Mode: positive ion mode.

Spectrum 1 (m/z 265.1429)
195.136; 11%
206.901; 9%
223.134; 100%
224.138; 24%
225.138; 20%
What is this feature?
Composition C15H21O4+; not identified further. Eluted at 4.3 min.
Peak assignments: 195.136 = C12H19O2+ loss of C3H2O2; 223.134 = C13H19O3+ loss of C2H2O

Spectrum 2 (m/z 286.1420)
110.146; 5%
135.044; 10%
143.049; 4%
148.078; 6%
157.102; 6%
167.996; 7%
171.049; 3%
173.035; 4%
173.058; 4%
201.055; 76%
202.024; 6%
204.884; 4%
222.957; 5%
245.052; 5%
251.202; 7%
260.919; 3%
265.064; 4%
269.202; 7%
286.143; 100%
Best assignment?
Composition C17H20NO3+; not identified further. Likely class: Benzodioxoles. Eluted at 3.9 min.
Peak assignments: 135.044 = C8H7O2+; 143.049 = C10H7O+; 173.058 = C11H9O2+; 201.055 = C12H9O3+ loss of C5H11N; 286.143 = C17H20NO3+ precursor

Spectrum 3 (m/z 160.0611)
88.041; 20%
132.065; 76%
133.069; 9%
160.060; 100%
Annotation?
Composition C6H10NO4+; not identified further. Possibly formed in the source. Eluted at 0.3 min.
Peak assignments: 88.041 = C3H6NO2+ loss of C3H4O2; 132.065 = C5H10NO3+ loss of CO; 160.060 = C6H10NO4+ precursor

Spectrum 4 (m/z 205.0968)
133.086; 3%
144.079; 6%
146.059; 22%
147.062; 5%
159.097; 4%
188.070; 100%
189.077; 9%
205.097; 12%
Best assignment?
Composition C11H13N2O2+; not identified further. Likely class: Indoles and derivatives. Eluted at 1.3 min.
Peak assignments: 144.079 = C10H10N+ loss of CH3NO2; 146.059 = C9H8NO+ loss of C2H5NO; 188.070 = C11H10NO2+ loss of NH3; 205.097 = C11H13N2O2+ precursor

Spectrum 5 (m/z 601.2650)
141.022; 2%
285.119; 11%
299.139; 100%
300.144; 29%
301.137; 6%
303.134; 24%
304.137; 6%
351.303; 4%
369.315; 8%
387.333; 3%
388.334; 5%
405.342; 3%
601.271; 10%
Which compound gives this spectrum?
Likely formula C33H36N4O7 ([M+H]+, ion C33H37N4O7+). Likely class: Tetrapyrroles and derivatives. Eluted at 3.6 min.
Peak assignments: 285.119 = C11H17N4O5+; 301.137 = C13H21N2O6+

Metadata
Species: Homo sapiens
Instrument: maXis
Study: DrugMetabolism
Tags: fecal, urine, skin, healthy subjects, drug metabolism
